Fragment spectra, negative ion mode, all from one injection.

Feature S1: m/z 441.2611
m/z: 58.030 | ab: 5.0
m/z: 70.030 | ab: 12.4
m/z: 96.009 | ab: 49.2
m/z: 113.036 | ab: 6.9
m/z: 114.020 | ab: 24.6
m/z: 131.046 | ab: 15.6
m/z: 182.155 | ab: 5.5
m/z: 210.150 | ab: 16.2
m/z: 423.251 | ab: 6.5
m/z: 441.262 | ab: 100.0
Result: Ion C22H37N2O7-, likely [M-H]- of C22H38N2O7; structure open. Class: Carboxylic acids and derivatives. CE 27.5.
Peak assignments: m/z 58.030 C2H4NO-; m/z 70.030 C3H4NO-; m/z 96.009 C4H2NO2-; m/z 113.036 C4H5N2O2-; m/z 114.020 C4H4NO3-; m/z 131.046 C4H7N2O3-; m/z 182.155 C11H20NO-; m/z 210.150 C12H20NO2-; m/z 423.251 C22H35N2O6- loss of H2O; m/z 441.262 precursor

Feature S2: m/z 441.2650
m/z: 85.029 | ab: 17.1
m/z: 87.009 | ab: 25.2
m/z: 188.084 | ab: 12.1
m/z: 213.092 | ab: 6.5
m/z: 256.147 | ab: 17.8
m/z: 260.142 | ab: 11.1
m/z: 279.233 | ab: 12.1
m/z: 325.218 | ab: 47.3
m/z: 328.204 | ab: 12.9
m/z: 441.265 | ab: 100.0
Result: Ion C27H37O5-, likely [M-H]- of C27H38O5; structure open. CE 27.5.
Peak assignments: m/z 85.029 C4H5O2-; m/z 87.009 C3H3O3-; m/z 188.084 C12H12O2-•; m/z 213.092 C14H13O2-; m/z 256.147 C17H20O2-•; m/z 260.142 C16H20O3-•; m/z 279.233 C18H31O2-; m/z 325.218 C22H29O2-; m/z 328.204 C21H28O3-•; m/z 441.265 precursor

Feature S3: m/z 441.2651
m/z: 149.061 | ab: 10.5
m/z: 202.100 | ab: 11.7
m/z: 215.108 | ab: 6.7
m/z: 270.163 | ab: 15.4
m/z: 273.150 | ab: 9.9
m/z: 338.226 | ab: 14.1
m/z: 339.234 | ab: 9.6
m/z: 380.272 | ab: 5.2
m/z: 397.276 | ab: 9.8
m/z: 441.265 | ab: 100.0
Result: Ion C27H37O5-, likely [M-H]- of C27H38O5; structure open. Class: Prenol lipids. CE 27.5.
Possible structures for C27H38O5 [M-H]- (probability): CC(C)=CCCC(=CCCC(C)=CCCC(C)(O)C=Cc1cc(O)c(C)cc1O)C(=O)O (0.20); CC(C)=CCCC(=CCCC(C)=CCCC(C)(O)C1Cc2cc(O)cc(C)c2O1)C(=O)O (0.14); CC(=CCCC(C)=CCc1cc(O)cc(C)c1O)CCC=C1CCC(C(C)(C)O)OC1=O (0.11); CC(C)=CCCC(=CCCC(C)=CCCC1(C)Oc2c(C)cc(O)cc2CC1O)C(=O)O (0.03); other (0.52)
Peak assignments: m/z 149.061 C9H9O2-; m/z 202.100 C13H14O2-•; m/z 215.108 C14H15O2-; m/z 270.163 C18H22O2-•; m/z 273.150 C17H21O3-; m/z 338.226 C23H30O2-•; m/z 339.234 C23H31O2-; m/z 380.272 C26H36O2-•; m/z 397.276 C26H37O3- loss of CO2; m/z 441.265 precursor

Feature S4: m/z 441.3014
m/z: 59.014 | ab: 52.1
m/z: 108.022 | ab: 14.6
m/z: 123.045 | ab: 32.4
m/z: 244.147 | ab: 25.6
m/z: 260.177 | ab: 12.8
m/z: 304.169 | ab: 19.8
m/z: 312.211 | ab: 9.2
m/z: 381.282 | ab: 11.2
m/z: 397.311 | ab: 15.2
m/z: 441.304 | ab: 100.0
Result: No confident match or formula. CE 27.5.

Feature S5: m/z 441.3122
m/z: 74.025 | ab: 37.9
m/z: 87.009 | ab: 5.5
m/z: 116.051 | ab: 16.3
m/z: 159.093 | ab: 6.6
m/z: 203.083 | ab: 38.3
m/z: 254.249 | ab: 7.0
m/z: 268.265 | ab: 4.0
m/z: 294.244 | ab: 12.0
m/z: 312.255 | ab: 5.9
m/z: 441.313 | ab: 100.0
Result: [M-H]- of C27H42N2O3: C16:0 N-Acyl Tryptophan, CCCCCCCCCCCCCCCC(=O)NC(Cc1c[nH]c2ccccc12)C(=O)O, or an isomer much like it. CE 27.5.
Possible structures for C27H42N2O3 [M-H]- (probability): C16:0 N-Acyl Tryptophan, CCCCCCCCCCCCCCCC(=O)NC(Cc1c[nH]c2ccccc12)C(=O)O (0.46); other (0.54)
Peak assignments: m/z 74.025 C2H4NO2-; m/z 87.009 C3H3O3-; m/z 116.051 C8H6N-; m/z 159.093 C10H11N2-; m/z 203.083 C11H11N2O2-; m/z 254.249 C16H32NO-; m/z 268.265 C17H34NO-; m/z 294.244 C18H32NO2-; m/z 312.255 C18H34NO3-; m/z 441.313 precursor

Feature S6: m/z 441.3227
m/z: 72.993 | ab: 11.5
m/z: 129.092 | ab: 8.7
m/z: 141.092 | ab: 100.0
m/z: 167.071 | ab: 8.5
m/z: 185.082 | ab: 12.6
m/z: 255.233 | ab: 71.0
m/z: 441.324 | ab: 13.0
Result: Tentative composition C25H45O6-. CE 27.5.
Peak assignments: m/z 72.993 C2HO3-; m/z 129.092 C7H13O2-; m/z 141.092 C8H13O2-; m/z 167.071 C9H11O3-; m/z 185.082 C9H13O4-; m/z 255.233 C16H31O2-; m/z 441.324 precursor

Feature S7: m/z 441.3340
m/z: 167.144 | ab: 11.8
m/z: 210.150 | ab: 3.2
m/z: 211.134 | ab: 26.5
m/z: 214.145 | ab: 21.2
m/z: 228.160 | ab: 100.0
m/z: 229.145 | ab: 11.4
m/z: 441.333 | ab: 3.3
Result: Ion C24H45N2O5-; neutral C24H46N2O5, RDBE 3; structure open. CE 27.5.
Peak assignments: m/z 167.144 C11H19O-; m/z 211.134 C12H19O3-; m/z 214.145 C11H20NO3-; m/z 228.160 C12H22NO3-; m/z 229.145 C12H21O4-; m/z 441.333 precursor

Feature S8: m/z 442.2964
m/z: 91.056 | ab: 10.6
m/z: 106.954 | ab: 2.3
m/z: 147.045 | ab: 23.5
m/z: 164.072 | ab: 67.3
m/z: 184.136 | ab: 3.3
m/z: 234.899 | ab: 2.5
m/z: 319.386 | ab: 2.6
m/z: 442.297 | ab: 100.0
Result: The ion is C27H40NO4-. CE 27.5.
Peak assignments: m/z 91.056 C7H7-; m/z 147.045 C9H7O2-; m/z 164.072 C9H10NO2-; m/z 442.297 precursor

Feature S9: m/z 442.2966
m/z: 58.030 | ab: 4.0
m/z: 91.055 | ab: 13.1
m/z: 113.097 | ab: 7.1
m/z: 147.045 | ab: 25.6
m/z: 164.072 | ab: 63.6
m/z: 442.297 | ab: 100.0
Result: The ion is C27H40NO4-. CE 27.5.
Peak assignments: m/z 58.030 C2H4NO-; m/z 91.055 C7H7-; m/z 113.097 C7H13O-; m/z 147.045 C9H7O2-; m/z 164.072 C9H10NO2-; m/z 442.297 precursor

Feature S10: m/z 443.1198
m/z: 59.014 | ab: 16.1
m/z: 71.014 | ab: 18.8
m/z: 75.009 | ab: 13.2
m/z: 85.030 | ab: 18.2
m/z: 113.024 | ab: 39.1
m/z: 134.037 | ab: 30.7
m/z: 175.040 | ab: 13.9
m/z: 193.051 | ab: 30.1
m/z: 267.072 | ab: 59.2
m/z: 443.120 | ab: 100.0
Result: The ion is C19H23O12-. CE 27.5.
Peak assignments: m/z 59.014 C2H3O2-; m/z 71.014 C3H3O2-; m/z 75.009 C2H3O3-; m/z 85.030 C4H5O2-; m/z 113.024 C5H5O3-; m/z 134.037 C8H6O2-•; m/z 175.040 C10H7O3-; m/z 193.051 C10H9O4-; m/z 267.072 C9H15O9-; m/z 443.120 precursor

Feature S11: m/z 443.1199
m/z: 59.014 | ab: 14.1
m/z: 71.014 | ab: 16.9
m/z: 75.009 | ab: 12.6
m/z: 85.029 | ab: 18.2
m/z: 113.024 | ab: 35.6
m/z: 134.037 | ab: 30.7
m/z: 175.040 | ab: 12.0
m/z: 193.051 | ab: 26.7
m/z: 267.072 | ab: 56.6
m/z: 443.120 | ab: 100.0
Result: The ion is C19H23O12-. CE 27.5.
Peak assignments: m/z 59.014 C2H3O2-; m/z 71.014 C3H3O2-; m/z 75.009 C2H3O3-; m/z 85.029 C4H5O2-; m/z 113.024 C5H5O3-; m/z 134.037 C8H6O2-•; m/z 175.040 C10H7O3-; m/z 193.051 C10H9O4-; m/z 267.072 C9H15O9-; m/z 443.120 precursor

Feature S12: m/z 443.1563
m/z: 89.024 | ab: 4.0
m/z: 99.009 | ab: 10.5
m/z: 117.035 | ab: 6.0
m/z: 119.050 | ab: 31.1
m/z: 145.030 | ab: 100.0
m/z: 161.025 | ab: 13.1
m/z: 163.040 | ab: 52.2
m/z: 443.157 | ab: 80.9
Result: Ion C20H27O11-, likely [M-H]- of C20H28O11; structure open. CE 27.5.
Peak assignments: m/z 89.024 C3H5O3-; m/z 99.009 C4H3O3-; m/z 117.035 C8H5O-; m/z 119.050 C8H7O-; m/z 145.030 C9H5O2-; m/z 161.025 C9H5O3-; m/z 163.040 C9H7O3-; m/z 443.157 precursor

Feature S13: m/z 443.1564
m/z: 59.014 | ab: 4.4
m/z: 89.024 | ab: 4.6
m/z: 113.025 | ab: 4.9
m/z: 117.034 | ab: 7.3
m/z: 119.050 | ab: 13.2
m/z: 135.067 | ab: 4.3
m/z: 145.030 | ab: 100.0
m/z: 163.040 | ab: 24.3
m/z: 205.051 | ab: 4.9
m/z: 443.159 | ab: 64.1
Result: Ion C20H27O11-, likely [M-H]- of C20H28O11; structure open. CE 27.5.
Peak assignments: m/z 59.014 C2H3O2-; m/z 89.024 C3H5O3-; m/z 113.025 C5H5O3-; m/z 117.034 C8H5O-; m/z 119.050 C8H7O-; m/z 135.067 C5H11O4-; m/z 145.030 C9H5O2-; m/z 163.040 C9H7O3-; m/z 205.051 C11H9O4-; m/z 443.159 precursor

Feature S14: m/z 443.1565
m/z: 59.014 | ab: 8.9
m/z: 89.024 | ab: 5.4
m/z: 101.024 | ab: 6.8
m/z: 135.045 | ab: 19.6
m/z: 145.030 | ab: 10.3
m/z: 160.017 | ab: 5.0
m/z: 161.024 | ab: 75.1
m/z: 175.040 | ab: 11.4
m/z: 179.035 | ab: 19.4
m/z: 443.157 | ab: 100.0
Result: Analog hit: Regaloside C | O=C(C=Cc1ccc(O)c(O)c1)OCC(O)COC1OC(CO)C(O)C(O)C1O | [M-H]- | delta +28.0313 | +C2H4. Formula C20H28O11, [M-H]-. Treat the relationship as a lead only. CE 27.5.
Peak assignments: m/z 59.014 C2H3O2-; m/z 89.024 C3H5O3-; m/z 101.024 C4H5O3-; m/z 135.045 C8H7O2-; m/z 161.024 C9H5O3-; m/z 179.035 C9H7O4-; m/z 443.157 precursor

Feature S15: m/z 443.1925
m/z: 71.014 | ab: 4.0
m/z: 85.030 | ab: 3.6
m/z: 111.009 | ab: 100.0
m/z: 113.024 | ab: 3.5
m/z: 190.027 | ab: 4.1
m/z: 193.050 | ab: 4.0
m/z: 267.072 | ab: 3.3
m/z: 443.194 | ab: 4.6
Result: The ion is C21H31O10-. CE 27.5.
Peak assignments: m/z 71.014 C3H3O2-; m/z 111.009 C5H3O3-; m/z 193.050 C10H9O4-; m/z 443.194 precursor

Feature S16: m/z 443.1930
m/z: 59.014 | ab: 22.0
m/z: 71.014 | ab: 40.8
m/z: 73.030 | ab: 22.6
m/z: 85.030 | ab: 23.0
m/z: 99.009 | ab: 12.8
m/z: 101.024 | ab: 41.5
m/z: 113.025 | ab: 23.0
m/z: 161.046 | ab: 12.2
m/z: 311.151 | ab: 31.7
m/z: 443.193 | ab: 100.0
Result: Ion C21H31O10-, likely [M-H]- of C21H32O10; structure open. Class: Prenol lipids. CE 27.5.
Possible structures for C21H32O10 [M-H]- (probability): dihydrophaseic acid 4-O-glucoside, CC(C=CC1(O)C2(C)COC1(C)CC(OC1OC(CO)C(O)C(O)C1O)C2)=CC(=O)O (0.15); other (0.85)
Peak assignments: m/z 59.014 C2H3O2-; m/z 71.014 C3H3O2-; m/z 73.030 C3H5O2-; m/z 85.030 C4H5O2-; m/z 99.009 C4H3O3-; m/z 101.024 C4H5O3-; m/z 113.025 C5H5O3-; m/z 161.046 C6H9O5-; m/z 311.151 C16H23O6-; m/z 443.193 precursor

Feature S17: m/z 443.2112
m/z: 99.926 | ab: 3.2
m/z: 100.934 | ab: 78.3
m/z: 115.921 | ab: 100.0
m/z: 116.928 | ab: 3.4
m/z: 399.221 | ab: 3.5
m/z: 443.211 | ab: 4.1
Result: Unassigned. CE 27.5.

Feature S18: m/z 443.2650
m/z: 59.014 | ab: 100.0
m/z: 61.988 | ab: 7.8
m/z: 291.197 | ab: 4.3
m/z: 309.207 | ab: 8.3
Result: The ion is C23H39O8-. CE 27.5.
Peak assignments: m/z 59.014 C2H3O2-; m/z 291.197 C18H27O3-; m/z 309.207 C18H29O4-

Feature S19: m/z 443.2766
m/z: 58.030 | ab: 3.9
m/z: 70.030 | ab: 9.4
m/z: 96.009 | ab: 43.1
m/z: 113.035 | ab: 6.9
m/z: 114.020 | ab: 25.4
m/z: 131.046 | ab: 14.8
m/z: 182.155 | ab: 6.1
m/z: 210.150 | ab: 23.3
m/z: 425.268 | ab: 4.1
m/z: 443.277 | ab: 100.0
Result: Ion C22H39N2O7-, likely [M-H]- of C22H40N2O7; structure open. CE 27.5.
Possible structures for C22H40N2O7 [M-H]- (probability): CCCCCCCCC1OOC(CCCCCCCC(=O)NC(CC(N)=O)C(=O)O)O1 (in silico) (0.13); other (0.87)
Peak assignments: m/z 58.030 C2H4NO-; m/z 70.030 C3H4NO-; m/z 96.009 C4H2NO2-; m/z 113.035 C4H5N2O2-; m/z 114.020 C4H4NO3-; m/z 131.046 C4H7N2O3-; m/z 182.155 C11H20NO-; m/z 210.150 C12H20NO2-; m/z 425.268 C22H37N2O6- loss of H2O; m/z 443.277 precursor

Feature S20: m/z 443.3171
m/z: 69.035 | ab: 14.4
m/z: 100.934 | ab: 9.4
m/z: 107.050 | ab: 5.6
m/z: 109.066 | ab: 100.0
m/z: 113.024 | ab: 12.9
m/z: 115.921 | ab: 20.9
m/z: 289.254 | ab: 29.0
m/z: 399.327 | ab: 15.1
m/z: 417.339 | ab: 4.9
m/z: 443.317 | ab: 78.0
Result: Ion C28H43O4-, likely [M-H]- of C28H44O4; structure open. CE 27.5.
Possible structures for C28H44O4 [M-H]- (probability): verapyrone B aglycone, CCCCCCC(C)CC(C)=CC(C)C=C(C)C=CC(O)C(C)(C)c1cc(O)cc(=O)o1 (0.21); ergosta-7,22-dien-3beta,5alpha-diol-6,5-olide, CC(C)C(C)C=CC(C)C1CCC2C3=CC(=O)OC4(O)CC(O)CCC4(C)C3CCC21C (0.05); other (0.74)
Peak assignments: m/z 69.035 C4H5O-; m/z 107.050 C7H7O-; m/z 109.066 C7H9O-; m/z 113.024 C5H5O3-; m/z 289.254 C20H33O-; m/z 399.327 C27H43O2- loss of CO2; m/z 443.317 precursor

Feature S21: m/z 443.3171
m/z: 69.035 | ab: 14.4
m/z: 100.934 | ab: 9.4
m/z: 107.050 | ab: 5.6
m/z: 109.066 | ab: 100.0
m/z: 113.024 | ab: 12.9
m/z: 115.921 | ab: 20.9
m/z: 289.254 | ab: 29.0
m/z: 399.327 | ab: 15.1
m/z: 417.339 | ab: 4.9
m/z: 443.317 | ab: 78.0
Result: Ion C28H43O4-, likely [M-H]- of C28H44O4; structure open. CE 27.5.
Possible structures for C28H44O4 [M-H]- (probability): verapyrone B aglycone, CCCCCCC(C)CC(C)=CC(C)C=C(C)C=CC(O)C(C)(C)c1cc(O)cc(=O)o1 (0.21); ergosta-7,22-dien-3beta,5alpha-diol-6,5-olide, CC(C)C(C)C=CC(C)C1CCC2C3=CC(=O)OC4(O)CC(O)CCC4(C)C3CCC21C (0.05); other (0.74)
Peak assignments: m/z 69.035 C4H5O-; m/z 107.050 C7H7O-; m/z 109.066 C7H9O-; m/z 113.024 C5H5O3-; m/z 289.254 C20H33O-; m/z 399.327 C27H43O2- loss of CO2; m/z 443.317 precursor

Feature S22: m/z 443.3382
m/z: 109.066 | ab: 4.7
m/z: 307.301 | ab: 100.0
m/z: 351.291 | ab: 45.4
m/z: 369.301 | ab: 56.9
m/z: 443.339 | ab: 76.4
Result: The ion is C25H47O6-. CE 27.5.
Peak assignments: m/z 109.066 C7H9O-; m/z 307.301 C21H39O-; m/z 351.291 C22H39O3- loss of C3H8O3; m/z 369.301 C22H41O4- loss of C3H6O2; m/z 443.339 precursor

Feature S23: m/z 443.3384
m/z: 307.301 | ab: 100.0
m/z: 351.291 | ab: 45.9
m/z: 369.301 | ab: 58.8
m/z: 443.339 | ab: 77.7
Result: The ion is C25H47O6-. CE 27.5.
Peak assignments: m/z 307.301 C21H39O-; m/z 351.291 C22H39O3- loss of C3H8O3; m/z 369.301 C22H41O4- loss of C3H6O2; m/z 443.339 precursor

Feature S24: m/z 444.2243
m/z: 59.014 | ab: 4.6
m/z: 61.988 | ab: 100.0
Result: Unknown. CE 27.5.

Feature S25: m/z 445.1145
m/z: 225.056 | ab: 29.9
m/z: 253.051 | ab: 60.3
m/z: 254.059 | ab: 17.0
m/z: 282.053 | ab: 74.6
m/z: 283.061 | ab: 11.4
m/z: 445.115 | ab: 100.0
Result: Ion C22H21O10-, likely [M-H]- of C22H22O10; structure open. CE 27.5.
Peak assignments: m/z 225.056 C14H9O3-; m/z 253.051 C15H9O4-; m/z 254.059 C15H10O4-•; m/z 282.053 C16H10O5-•; m/z 283.061 C16H11O5-; m/z 445.115 precursor

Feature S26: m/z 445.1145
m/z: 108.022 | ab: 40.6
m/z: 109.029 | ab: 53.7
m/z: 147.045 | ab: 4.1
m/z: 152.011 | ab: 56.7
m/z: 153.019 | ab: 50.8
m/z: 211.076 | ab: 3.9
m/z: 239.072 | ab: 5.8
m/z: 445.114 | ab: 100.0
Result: Ion C22H21O10-, likely [M-H]- of C22H22O10; structure open. CE 27.5.
Peak assignments: m/z 108.022 C6H4O2-•; m/z 109.029 C6H5O2-; m/z 147.045 C9H7O2-; m/z 152.011 C7H4O4-•; m/z 153.019 C7H5O4-; m/z 211.076 C14H11O2-; m/z 239.072 C15H11O3-; m/z 445.114 precursor

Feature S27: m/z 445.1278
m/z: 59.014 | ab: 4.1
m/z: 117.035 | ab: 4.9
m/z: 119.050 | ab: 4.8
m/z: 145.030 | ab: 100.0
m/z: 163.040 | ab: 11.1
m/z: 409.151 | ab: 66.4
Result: Ion C20H26ClO9-, likely [M+Cl]- of C20H26O9; structure open. CE 27.5.
Peak assignments: m/z 59.014 C2H3O2-; m/z 117.035 C8H5O-; m/z 119.050 C8H7O-; m/z 145.030 C9H5O2-; m/z 163.040 C9H7O3-; m/z 409.151 C20H25O9- loss of HCl

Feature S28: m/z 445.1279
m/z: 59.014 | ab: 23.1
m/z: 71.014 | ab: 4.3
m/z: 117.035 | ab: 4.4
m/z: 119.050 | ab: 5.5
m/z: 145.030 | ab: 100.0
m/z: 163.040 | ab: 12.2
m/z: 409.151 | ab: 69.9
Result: Ion C20H26ClO9-, likely [M+Cl]- of C20H26O9; structure open. CE 27.5.
Peak assignments: m/z 59.014 C2H3O2-; m/z 71.014 C3H3O2-; m/z 117.035 C8H5O-; m/z 119.050 C8H7O-; m/z 145.030 C9H5O2-; m/z 163.040 C9H7O3-; m/z 409.151 C20H25O9- loss of HCl

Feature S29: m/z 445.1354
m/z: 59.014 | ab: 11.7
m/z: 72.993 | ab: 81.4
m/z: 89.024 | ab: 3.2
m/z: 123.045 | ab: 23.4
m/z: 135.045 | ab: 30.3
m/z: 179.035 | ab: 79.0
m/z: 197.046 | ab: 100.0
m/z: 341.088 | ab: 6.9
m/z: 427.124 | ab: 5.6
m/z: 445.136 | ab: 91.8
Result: Ion C19H25O12-, likely [M-H]- of C19H26O12; structure open. CE 27.5.
Peak assignments: m/z 59.014 C2H3O2-; m/z 72.993 C2HO3-; m/z 123.045 C7H7O2-; m/z 135.045 C8H7O2-; m/z 179.035 C9H7O4-; m/z 197.046 C9H9O5-; m/z 341.088 C15H17O9-; m/z 427.124 C19H23O11- loss of H2O; m/z 445.136 precursor

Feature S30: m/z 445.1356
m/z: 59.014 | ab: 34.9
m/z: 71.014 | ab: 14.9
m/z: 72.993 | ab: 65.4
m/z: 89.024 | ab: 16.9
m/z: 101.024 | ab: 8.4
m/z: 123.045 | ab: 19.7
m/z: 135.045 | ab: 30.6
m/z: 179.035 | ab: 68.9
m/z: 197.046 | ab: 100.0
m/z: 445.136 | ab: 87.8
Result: Ion C19H25O12-, likely [M-H]- of C19H26O12; structure open. CE 27.5.
Peak assignments: m/z 59.014 C2H3O2-; m/z 71.014 C3H3O2-; m/z 72.993 C2HO3-; m/z 89.024 C3H5O3-; m/z 101.024 C4H5O3-; m/z 123.045 C7H7O2-; m/z 135.045 C8H7O2-; m/z 179.035 C9H7O4-; m/z 197.046 C9H9O5-; m/z 445.136 precursor

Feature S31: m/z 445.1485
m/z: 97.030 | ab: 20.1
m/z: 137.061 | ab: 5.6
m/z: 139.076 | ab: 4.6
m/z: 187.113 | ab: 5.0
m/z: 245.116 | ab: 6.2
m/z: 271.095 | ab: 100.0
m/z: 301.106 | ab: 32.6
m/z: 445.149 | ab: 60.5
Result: No annotation. CE 27.5.

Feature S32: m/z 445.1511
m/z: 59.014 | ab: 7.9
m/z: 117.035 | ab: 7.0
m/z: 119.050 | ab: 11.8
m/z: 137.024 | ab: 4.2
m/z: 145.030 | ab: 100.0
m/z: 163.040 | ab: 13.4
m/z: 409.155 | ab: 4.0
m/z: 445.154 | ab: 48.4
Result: Ion C23H25O9-, likely [M-H]- of C23H26O9; structure open. CE 27.5.
Possible structures for C23H26O9 [M-H]- (probability): Eutigoside a, O=C(C=Cc1ccc(O)cc1)OCC1OC(OCCc2ccc(O)cc2)C(O)C(O)C1O (0.08); Osmanthuside A, O=C(C=Cc1ccc(O)cc1)OC1C(CO)OC(OCCc2ccc(O)cc2)C(O)C1O (0.08); other (0.84)
Peak assignments: m/z 59.014 C2H3O2-; m/z 117.035 C8H5O-; m/z 119.050 C8H7O-; m/z 137.024 C7H5O3-; m/z 145.030 C9H5O2-; m/z 163.040 C9H7O3-; m/z 445.154 precursor

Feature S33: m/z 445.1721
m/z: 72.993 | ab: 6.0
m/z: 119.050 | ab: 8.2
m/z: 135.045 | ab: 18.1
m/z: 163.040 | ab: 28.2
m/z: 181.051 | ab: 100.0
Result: Ion C20H29O11-, likely [M-H]- of C20H30O11; structure open. CE 27.5.
Peak assignments: m/z 72.993 C2HO3-; m/z 119.050 C8H7O-; m/z 135.045 C8H7O2-; m/z 163.040 C9H7O3-; m/z 181.051 C9H9O4-

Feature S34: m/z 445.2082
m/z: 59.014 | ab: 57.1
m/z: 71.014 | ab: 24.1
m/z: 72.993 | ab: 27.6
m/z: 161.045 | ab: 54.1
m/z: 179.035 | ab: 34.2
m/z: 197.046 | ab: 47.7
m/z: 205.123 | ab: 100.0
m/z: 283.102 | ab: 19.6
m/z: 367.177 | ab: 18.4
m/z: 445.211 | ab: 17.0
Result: The ion is C21H33O10-. CE 27.5.
Peak assignments: m/z 59.014 C2H3O2-; m/z 71.014 C3H3O2-; m/z 72.993 C2HO3-; m/z 161.045 C6H9O5-; m/z 179.035 C9H7O4-; m/z 197.046 C9H9O5-; m/z 205.123 C13H17O2-; m/z 367.177 C19H27O7- loss of C2H6O3; m/z 445.211 precursor

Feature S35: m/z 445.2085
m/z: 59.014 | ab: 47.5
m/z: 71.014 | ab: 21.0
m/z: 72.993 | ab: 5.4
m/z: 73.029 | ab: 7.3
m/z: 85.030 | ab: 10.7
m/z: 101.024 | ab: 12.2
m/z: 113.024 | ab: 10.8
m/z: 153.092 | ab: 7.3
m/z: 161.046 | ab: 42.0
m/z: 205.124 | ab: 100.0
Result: The ion is C21H33O10-. CE 27.5.
Peak assignments: m/z 59.014 C2H3O2-; m/z 71.014 C3H3O2-; m/z 72.993 C2HO3-; m/z 73.029 C3H5O2-; m/z 85.030 C4H5O2-; m/z 101.024 C4H5O3-; m/z 113.024 C5H5O3-; m/z 153.092 C9H13O2-; m/z 161.046 C6H9O5-; m/z 205.124 C13H17O2-

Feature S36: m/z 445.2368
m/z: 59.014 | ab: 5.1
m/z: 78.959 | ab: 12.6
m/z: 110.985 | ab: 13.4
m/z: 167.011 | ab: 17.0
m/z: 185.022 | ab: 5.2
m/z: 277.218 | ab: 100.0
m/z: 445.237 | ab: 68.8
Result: Ion C22H38O7P-, likely [M-H]- of C22H39O7P; structure open. Class: Glycerophospholipids. CE 27.5.
Possible structures for C22H39O7P [M-H]- (probability): CCC=CCC=CCC=CCCCCCCCC(=O)OCC(O)COP(=O)(O)OC (in silico) (0.13); CCC=CCC=CCC=CCCCCCCCC(=O)OC(CO)COP(=O)(O)OC (in silico) (0.04); other (0.83)
Peak assignments: m/z 59.014 C2H3O2-; m/z 78.959 O3P-; m/z 110.985 CH4O4P-; m/z 167.011 C4H8O5P-; m/z 185.022 C4H10O6P-; m/z 277.218 C18H29O2-; m/z 445.237 precursor

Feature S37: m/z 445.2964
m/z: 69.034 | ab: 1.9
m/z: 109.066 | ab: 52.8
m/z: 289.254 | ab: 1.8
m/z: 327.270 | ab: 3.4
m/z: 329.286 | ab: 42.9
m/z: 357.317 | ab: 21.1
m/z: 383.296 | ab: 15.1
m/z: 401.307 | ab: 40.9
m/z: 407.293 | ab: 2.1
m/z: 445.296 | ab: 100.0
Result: Ion C27H41O5-, likely [M-H]- of C27H42O5; structure open. CE 27.5.
Possible structures for C27H42O5 [M-H]- (probability): CC(C)CCCC(C)C1CCC2C(C(=O)O)C(C3(C)CCC(=O)C=C3C(=O)O)CCC12C (0.31); other (0.69)
Peak assignments: m/z 109.066 C7H9O-; m/z 327.270 C23H35O-; m/z 329.286 C23H37O-; m/z 357.317 C25H41O- loss of C2O4; m/z 383.296 C26H39O2- loss of CH2O3; m/z 401.307 C26H41O3- loss of CO2; m/z 445.296 precursor

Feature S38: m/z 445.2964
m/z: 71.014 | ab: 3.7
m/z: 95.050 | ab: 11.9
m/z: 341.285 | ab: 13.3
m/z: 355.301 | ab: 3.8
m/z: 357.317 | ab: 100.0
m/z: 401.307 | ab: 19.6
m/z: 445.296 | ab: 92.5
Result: Ion C27H41O5-, likely [M-H]- of C27H42O5; structure open. CE 27.5.
Peak assignments: m/z 95.050 C6H7O-; m/z 341.285 C24H37O-; m/z 357.317 C25H41O- loss of C2O4; m/z 401.307 C26H41O3- loss of CO2; m/z 445.296 precursor

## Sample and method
Organism listed for the study: Coptis chinensis
Instrument: Q Exactive
Dataset: Reference metabolome of Coptis chinensis, several tissues, redundant spectra removed
